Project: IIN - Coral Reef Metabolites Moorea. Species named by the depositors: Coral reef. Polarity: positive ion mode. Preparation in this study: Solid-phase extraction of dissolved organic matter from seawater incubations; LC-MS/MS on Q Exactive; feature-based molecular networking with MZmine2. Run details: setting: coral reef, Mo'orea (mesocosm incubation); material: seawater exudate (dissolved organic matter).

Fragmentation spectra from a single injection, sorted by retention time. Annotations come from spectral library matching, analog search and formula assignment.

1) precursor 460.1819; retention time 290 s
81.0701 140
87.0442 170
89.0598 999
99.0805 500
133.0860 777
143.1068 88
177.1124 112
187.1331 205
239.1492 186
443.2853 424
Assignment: Ion C20H30NO11+, likely [M+NH4]+ of C20H26O11; structure open.
Peak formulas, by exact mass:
  239.1492: C10H23O6+
  187.1331: C10H19O3+
  177.1124: C8H17O4+
  143.1068: C8H15O2+
  133.0860: C6H13O3+
  99.0805: C6H11O+
  89.0598: C4H9O2+
  87.0442: C4H7O2+
  81.0701: C6H9+

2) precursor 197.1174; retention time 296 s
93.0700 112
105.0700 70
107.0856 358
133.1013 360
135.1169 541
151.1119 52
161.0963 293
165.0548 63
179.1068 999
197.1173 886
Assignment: Level 2: Loliolide | C11H16O3 | [M+H]+ | CC1(C)CC(O)CC2(C)OC(=O)C=C12.
Peak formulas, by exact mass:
  197.1173: precursor
  179.1068: C11H15O2+ (H2O lost)
  161.0963: C11H13O+ (2 H2O lost)
  151.1119: C10H15O+ (CH2O2 lost)
  135.1169: C10H15+ (CH2O3 lost)
  133.1013: C10H13+ (CH2O2 + H2O lost)
  107.0856: C8H11+ (C3H6O3 lost)
  105.0700: C8H9+ (C3H8O3 lost)
  93.0700: C7H9+ (C4H8O3 lost)

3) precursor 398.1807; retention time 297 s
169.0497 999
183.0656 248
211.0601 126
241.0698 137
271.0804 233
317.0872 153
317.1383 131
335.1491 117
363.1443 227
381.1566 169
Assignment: Ion C19H28NO8+, likely [M+NH4]+ of C19H24O8; structure open.
Peak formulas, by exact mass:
  363.1443: C19H23O7+ (H2O + NH3 lost)
  335.1491: C18H23O6+ (CH5NO2 lost)
  317.1383: C18H21O5+ (CH7NO3 lost)
  211.0601: C10H11O5+ (C9H17NO3 lost)
  183.0656: C9H11O4+
  169.0497: C8H9O4+

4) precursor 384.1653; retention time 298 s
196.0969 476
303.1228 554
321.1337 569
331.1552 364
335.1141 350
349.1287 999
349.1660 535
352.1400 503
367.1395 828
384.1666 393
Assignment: Composition C18H26NO8+; not identified further.
Peak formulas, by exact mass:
  384.1666: precursor
  367.1395: C18H23O8+ (NH3 lost)
  352.1400: C17H22NO7+ (CH4O lost)
  349.1287: C18H21O7+ (H2O + NH3 lost)
  321.1337: C17H21O6+ (CH5NO2 lost)
  303.1228: C17H19O5+ (CH7NO3 lost)
  196.0969: C10H14NO3+ (C8H12O5 lost)

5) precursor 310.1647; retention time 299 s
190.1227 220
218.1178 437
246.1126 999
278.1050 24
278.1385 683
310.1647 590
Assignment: Composition C16H24NO5+; not identified further.
Peak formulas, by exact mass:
  310.1647: precursor
  278.1385: C15H20NO4+ (CH4O lost)
  246.1126: C14H16NO3+ (C2H8O2 lost)
  218.1178: C13H16NO2+ (C3H8O3 lost)
  190.1227: C12H16NO+ (C4H8O4 lost)

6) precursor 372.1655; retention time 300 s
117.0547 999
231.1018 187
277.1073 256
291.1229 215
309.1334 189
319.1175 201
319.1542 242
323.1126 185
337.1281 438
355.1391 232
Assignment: Ion C17H26NO8+, likely [M+NH4]+ of C17H22O8; structure open.
Peak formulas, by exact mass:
  355.1391: C17H23O8+ (NH3 lost)
  337.1281: C17H21O7+ (H2O + NH3 lost)
  323.1126: C16H19O7+ (CH7NO lost)
  319.1175: C17H19O6+ (2 H2O + NH3 lost)
  309.1334: C16H21O6+ (CH5NO2 lost)
  291.1229: C16H19O5+ (CH7NO3 lost)
  277.1073: C15H17O5+ (C2H9NO3 lost)
  231.1018: C14H15O3+ (C3H11NO5 lost)
  117.0547: C5H9O3+

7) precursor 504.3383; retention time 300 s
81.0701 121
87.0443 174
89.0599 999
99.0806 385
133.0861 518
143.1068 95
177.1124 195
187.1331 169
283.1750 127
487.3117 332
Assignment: Ion C22H50NO11+, likely [M+NH4]+ of C22H46O11; structure open. Class: Organooxygen compounds.
Peak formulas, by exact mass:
  487.3117: C22H47O11+ (NH3 lost)
  283.1750: C12H27O7+
  187.1331: C10H19O3+
  177.1124: C8H17O4+
  143.1068: C8H15O2+
  133.0861: C6H13O3+
  99.0806: C6H11O+
  89.0599: C4H9O2+
  87.0443: C4H7O2+
  81.0701: C6H9+

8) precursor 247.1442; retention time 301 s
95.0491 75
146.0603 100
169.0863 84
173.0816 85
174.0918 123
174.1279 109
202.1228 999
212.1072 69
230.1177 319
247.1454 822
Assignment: Composition C14H19N2O2+; not identified further.
Peak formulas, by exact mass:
  247.1454: precursor
  230.1177: C14H16NO2+ (NH3 lost)
  212.1072: C14H14NO+ (H2O + NH3 lost)
  202.1228: C13H16NO+ (CH3NO lost)
  174.1279: C12H16N+ (C2H3NO2 lost)
  174.0918: C11H12NO+ (C3H7NO lost)
  146.0603: C9H8NO+ (C5H11NO lost)
  95.0491: C6H7O+ (C8H12N2O lost)
